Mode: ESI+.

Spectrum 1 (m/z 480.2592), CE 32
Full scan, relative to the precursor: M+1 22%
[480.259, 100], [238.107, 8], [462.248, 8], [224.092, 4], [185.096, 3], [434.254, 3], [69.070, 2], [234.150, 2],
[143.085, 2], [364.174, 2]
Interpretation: The ion is C25H38NO8+. (p = 0.95). It comes off at 7.5 min.
Peaks: 480.259 C25H38NO8+ (precursor); 462.248 C25H36NO7+ (loss of H2O); 434.254 C24H36NO6+ (loss of CH2O2); 238.107 C12H16NO4+; 234.150 C14H20NO2+; 224.092 C11H14NO4+; 185.096 C13H13O+; 143.085 C11H11+; 69.070 C5H9+

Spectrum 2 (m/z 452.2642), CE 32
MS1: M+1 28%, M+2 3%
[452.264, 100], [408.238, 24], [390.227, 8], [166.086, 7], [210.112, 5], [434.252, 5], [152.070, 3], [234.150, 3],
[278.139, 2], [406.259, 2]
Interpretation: Tentative composition C24H38NO7+. (p = 0.81). It comes off at 7.6 min.
Peaks: 452.264 C24H38NO7+ (precursor); 408.238 C22H34NO6+ (loss of C2H4O); 406.259 C23H36NO5+ (loss of CH2O2); 390.227 C22H32NO5+ (loss of C2H6O2); 278.139 C15H20NO4+; 234.150 C14H20NO2+; 210.112 C11H16NO3+; 166.086 C9H12NO2+; 152.070 C8H10NO2+

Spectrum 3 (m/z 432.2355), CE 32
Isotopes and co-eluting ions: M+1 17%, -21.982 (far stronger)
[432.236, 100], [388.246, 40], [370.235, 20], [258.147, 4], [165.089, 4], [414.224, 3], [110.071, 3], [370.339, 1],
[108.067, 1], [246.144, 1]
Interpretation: C22H35NNaO6+; most likely C22H35NO6 as [M+Na]+. No structure assigned. (p = 0.97). It comes off at 7.5 min.
Peaks: 432.236 C22H35NNaO6+ (precursor); 388.246 C21H35NNaO4+ (loss of CO2); 370.235 C21H33NNaO3+ (loss of CH2O3); 258.147 C14H21NNaO2+; 165.089 C8H14NaO2+

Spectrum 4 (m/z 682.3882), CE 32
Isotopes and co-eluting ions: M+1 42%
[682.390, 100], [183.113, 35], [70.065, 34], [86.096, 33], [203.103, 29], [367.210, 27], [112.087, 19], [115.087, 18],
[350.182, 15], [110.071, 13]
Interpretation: C30H52N9O9+; most likely C30H51N9O9 as [M+H]+. No structure assigned. Class: Polypeptides. (p = 0.96). It comes off at 7.8 min.
Ranked candidates for C30H51N9O9 [M+H]+: CCC(C)C(NC(=O)C(CCCNC(=N)N)NC(=O)C(NC(=O)C1CCC(=O)N1)C(C)C)C(=O)N1CCCC1C(=O)NC(CO)C(=O)O (in silico) 13%; none of these 87%
Peaks: 682.390 C30H52N9O9+ (precursor); 367.210 C16H27N6O4+; 203.103 C8H15N2O4+; 183.113 C9H15N2O2+; 115.087 C5H11N2O+; 112.087 C5H10N3+; 110.071 C5H8N3+; 86.096 C5H12N+; 70.065 C4H8N+

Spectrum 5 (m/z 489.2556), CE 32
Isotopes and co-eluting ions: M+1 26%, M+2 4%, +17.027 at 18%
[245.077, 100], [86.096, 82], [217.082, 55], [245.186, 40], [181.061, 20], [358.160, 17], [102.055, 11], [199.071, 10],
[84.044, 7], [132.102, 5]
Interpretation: C21H37N4O9+; most likely C21H36N4O9 as [M+H]+. No structure assigned. (p = 1.00). It comes off at 7.7 min.
Peaks: 358.160 C15H24N3O7+; 245.186 C12H25N2O3+; 245.077 C9H13N2O6+; 217.082 C8H13N2O5+; 199.071 C8H11N2O4+; 181.061 C8H9N2O3+; 132.102 C6H14NO2+; 102.055 C4H8NO2+; 86.096 C5H12N+; 84.044 C4H6NO+

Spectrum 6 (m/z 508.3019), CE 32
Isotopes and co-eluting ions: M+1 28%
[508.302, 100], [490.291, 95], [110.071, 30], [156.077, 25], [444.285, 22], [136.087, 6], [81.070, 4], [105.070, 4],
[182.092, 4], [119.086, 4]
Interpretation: C26H42N3O7+; most likely C26H41N3O7 as [M+H]+. No structure assigned. (p = 0.80). It comes off at 7.7 min.
Peaks: 508.302 C26H42N3O7+ (precursor); 490.291 C26H40N3O6+ (loss of H2O); 444.285 C25H38N3O4+ (loss of CH2O2 + H2O); 182.092 C8H12N3O2+; 156.077 C6H10N3O2+; 136.087 C7H10N3+; 110.071 C5H8N3+; 105.070 C8H9+; 81.070 C6H9+

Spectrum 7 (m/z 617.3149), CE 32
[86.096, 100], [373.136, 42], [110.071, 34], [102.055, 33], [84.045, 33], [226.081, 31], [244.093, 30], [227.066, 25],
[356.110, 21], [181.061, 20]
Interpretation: C26H45N6O11+; most likely C26H44N6O11 as [M+H]+. No structure assigned. (p = 0.98). It comes off at 7.6 min.
Peaks: 373.136 C14H21N4O8+; 244.093 C9H14N3O5+; 227.066 C9H11N2O5+; 226.081 C7H10N6O3+•; 181.061 C8H9N2O3+; 110.071 C5H8N3+; 102.055 C4H8NO2+; 86.096 C5H12N+; 84.045 C4H6NO+

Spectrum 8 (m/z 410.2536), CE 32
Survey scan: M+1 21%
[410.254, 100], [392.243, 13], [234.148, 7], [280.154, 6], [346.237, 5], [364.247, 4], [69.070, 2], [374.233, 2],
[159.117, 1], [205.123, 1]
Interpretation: The ion is C22H36NO6+. (p = 1.00). It comes off at 7.5 min.
Peaks: 410.254 C22H36NO6+ (precursor); 392.243 C22H34NO5+ (loss of H2O); 374.233 C22H32NO4+ (loss of 2 H2O); 346.237 C21H32NO3+ (loss of CH2O2 + H2O); 280.154 C15H22NO4+; 234.148 C14H20NO2+; 205.123 C13H17O2+; 159.117 C12H15+; 69.070 C5H9+

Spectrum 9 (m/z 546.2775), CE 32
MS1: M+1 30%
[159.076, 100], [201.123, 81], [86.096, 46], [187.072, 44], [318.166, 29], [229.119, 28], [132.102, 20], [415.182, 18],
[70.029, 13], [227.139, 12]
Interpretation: C23H40N5O10+; most likely C23H39N5O10 as [M+H]+. No structure assigned. (p = 1.00). It comes off at 7.8 min.
Peaks: 415.182 C17H27N4O8+; 318.166 C13H24N3O6+; 229.119 C10H17N2O4+; 227.139 C11H19N2O3+; 201.123 C9H17N2O3+; 187.072 C7H11N2O4+; 159.076 C6H11N2O3+; 132.102 C6H14NO2+; 86.096 C5H12N+; 70.029 C3H4NO+

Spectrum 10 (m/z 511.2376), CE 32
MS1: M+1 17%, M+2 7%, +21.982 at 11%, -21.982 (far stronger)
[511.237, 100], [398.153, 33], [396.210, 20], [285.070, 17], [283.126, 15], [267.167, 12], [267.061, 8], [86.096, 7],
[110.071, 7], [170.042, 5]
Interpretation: C21H36N4NaO9+; most likely C21H36N4O9 as [M+Na]+. No structure assigned. Class: Polypeptides. (p = 0.99). It comes off at 7.7 min.
Peaks: 511.237 C21H36N4NaO9+ (precursor); 398.153 C15H25N3NaO8+; 396.210 C17H31N3NaO6+; 285.070 C9H14N2NaO7+; 267.061 C11H11N2O6+; 170.042 C5H9NNaO4+; 110.071 C5H8N3+; 86.096 C5H12N+

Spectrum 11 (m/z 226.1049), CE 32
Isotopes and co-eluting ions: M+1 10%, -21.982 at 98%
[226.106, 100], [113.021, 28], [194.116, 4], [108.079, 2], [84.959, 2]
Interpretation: C9H17NNaO4+; most likely C9H17NO4 as [M+Na]+. No structure assigned. Class: Carboxylic acids and derivatives. (p = 0.99). It comes off at 7.7 min.
Ranked candidates for C9H17NO4 [M+Na]+: N-Lactoyl-leucine (N-Lac-Leu), CC(C)CC(NC(=O)C(C)O)C(=O)O 15%; none of these 85%
Peaks: 226.106 C9H17NNaO4+ (precursor); 113.021 C3H6NaO3+; 108.079 C5H11NNa+

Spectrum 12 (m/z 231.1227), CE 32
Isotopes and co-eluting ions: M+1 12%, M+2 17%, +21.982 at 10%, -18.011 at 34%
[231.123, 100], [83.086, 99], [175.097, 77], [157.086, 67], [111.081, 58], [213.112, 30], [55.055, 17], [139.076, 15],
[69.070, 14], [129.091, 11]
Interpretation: The ion is C11H19O5+. (p = 0.99). It comes off at 7.5 min.
Ranked candidates for C11H18O5 [M+H]+: 8-(oxiran-2-ylmethoxy)-8-oxooctanoic acid, O=C(O)CCCCCCC(=O)OCC1CO1 24%; O=C1CCCCCCC(=O)OC(CO)CO1 (in silico) 3%; none of these 73%
Peaks: 231.123 C11H19O5+ (precursor); 213.112 C11H17O4+ (loss of H2O); 175.097 C8H15O4+ (loss of C3H4O); 157.086 C8H13O3+ (loss of C3H6O2); 139.076 C8H11O2+ (loss of C3H8O3); 129.091 C7H13O2+; 111.081 C7H11O+; 83.086 C6H11+; 69.070 C5H9+; 55.055 C4H7+

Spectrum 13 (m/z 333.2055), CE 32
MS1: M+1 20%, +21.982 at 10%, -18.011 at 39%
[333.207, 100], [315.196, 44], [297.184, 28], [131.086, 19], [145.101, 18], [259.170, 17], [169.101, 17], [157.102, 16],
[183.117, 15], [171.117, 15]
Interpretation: The ion is C20H29O4+. (p = 1.00). It comes off at 7.5 min.
Peaks: 333.207 C20H29O4+ (precursor); 315.196 C20H27O3+ (loss of H2O); 259.170 C17H23O2+ (loss of C3H6O2); 183.117 C14H15+; 171.117 C13H15+; 169.101 C13H13+; 157.102 C12H13+; 145.101 C11H13+; 131.086 C10H11+

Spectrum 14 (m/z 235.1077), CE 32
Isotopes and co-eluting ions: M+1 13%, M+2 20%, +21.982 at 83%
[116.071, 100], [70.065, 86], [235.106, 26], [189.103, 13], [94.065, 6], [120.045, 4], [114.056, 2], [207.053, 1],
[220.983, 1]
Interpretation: Level 2: C12H14N2O3 | [M+H]+ | O=C(O)C1CCCN1C(=O)Nc1ccccc1. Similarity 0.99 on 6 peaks. It comes off at 7.5 min.
Peaks: 235.106 C12H15N2O3+ (precursor); 189.103 C11H13N2O+ (loss of CH2O2); 120.045 C7H6NO+ (piece *C(=O)Nc1ccccc1); 116.071 C5H10NO2+ (piece *N1CCCC1C(=O)O); 114.056 C5H8NO2+ (piece *N1CCCC1C(=O)O); 94.065 C6H8N+ (piece *Nc1ccccc1); 70.065 C4H8N+ pyrrolinium (proline/pyrrolidine immonium)

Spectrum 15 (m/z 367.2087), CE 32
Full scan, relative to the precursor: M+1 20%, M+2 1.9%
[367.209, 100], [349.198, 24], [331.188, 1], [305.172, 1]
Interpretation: C18H32NaO6+; most likely C18H32O6 as [M+Na]+. No structure assigned. (p = 0.96). It comes off at 7.5 min.
Peaks: 367.209 C18H32NaO6+ (precursor); 349.198 C18H30NaO5+ (loss of H2O)

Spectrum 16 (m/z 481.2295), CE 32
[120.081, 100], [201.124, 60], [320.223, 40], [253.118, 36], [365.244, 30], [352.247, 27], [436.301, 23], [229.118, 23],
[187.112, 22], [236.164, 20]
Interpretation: C22H33N4O8+; most likely C22H32N4O8 as [M+H]+. No structure assigned. (p = 1.00). It comes off at 7.4 min.
Peaks: 365.244 C20H33N2O4+; 320.223 C19H30NO3+; 253.118 C12H17N2O4+; 236.164 C14H22NO2+; 229.118 C10H17N2O4+; 201.124 C9H17N2O3+; 187.112 C13H15O+; 120.081 C8H10N+

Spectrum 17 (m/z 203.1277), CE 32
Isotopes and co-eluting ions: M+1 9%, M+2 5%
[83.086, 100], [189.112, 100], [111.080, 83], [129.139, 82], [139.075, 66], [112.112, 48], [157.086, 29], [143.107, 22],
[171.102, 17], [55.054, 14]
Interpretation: C10H19O4+; most likely C10H18O4 as [M+H]+. No structure assigned. (p = 0.93). It comes off at 7.7 min.
Peaks: 189.112 C9H17O4+ (loss of CH2); 171.102 C9H15O3+ (loss of CH4O); 157.086 C8H13O3+ (loss of C2H6O); 143.107 C8H15O2+ (loss of C2H4O2); 139.075 C8H11O2+ (loss of C2H8O2); 111.080 C7H11O+ (loss of C3H8O3); 83.086 C6H11+; 55.054 C4H7+

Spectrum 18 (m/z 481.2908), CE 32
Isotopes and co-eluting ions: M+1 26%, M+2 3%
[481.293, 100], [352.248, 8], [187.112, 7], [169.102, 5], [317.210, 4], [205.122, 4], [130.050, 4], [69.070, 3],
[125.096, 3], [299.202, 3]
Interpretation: The ion is C25H41N2O7+. (p = 0.90). It comes off at 7.5 min.
Peaks: 481.293 C25H41N2O7+ (precursor); 352.248 C20H34NO4+; 317.210 C20H29O3+; 299.202 C20H27O2+; 205.122 C13H17O2+; 187.112 C13H15O+; 169.102 C13H13+; 130.050 C5H8NO3+; 125.096 C8H13O+; 69.070 C5H9+

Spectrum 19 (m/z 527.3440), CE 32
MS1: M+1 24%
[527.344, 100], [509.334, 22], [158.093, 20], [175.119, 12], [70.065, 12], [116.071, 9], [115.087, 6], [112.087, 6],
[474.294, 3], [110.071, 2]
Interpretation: C26H47N4O7+; most likely C26H46N4O7 as [M+H]+. No structure assigned. (p = 0.96). It comes off at 7.8 min.
Peaks: 527.344 C26H47N4O7+ (precursor); 509.334 C26H45N4O6+ (loss of H2O); 175.119 C6H15N4O2+; 158.093 C6H12N3O2+; 116.071 C5H10NO2+; 115.087 C5H11N2O+; 112.087 C5H10N3+; 110.071 C5H8N3+; 70.065 C4H8N+

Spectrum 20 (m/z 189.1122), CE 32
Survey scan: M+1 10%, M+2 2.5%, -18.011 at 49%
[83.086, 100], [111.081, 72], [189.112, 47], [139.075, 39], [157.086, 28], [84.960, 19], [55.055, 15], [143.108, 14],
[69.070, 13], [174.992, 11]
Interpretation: The ion is C9H17O4+. May be an in-source fragment. (p = 1.00) Possibly an in-source product of scan 17. It comes off at 7.7 min.
Peaks: 189.112 C9H17O4+ (precursor); 157.086 C8H13O3+ (loss of CH4O); 143.108 C8H15O2+ (loss of CH2O2); 139.075 C8H11O2+ (loss of CH6O2); 111.081 C7H11O+ (loss of C2H6O3); 83.086 C6H11+; 69.070 C5H9+; 55.055 C4H7+

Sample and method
Acquired on: Thermo Q Exactive HF-X Orbitrap
Study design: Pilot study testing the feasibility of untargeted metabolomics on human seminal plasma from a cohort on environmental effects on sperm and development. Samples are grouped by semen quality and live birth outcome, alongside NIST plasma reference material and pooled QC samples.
Run type: pooled QC
Sample: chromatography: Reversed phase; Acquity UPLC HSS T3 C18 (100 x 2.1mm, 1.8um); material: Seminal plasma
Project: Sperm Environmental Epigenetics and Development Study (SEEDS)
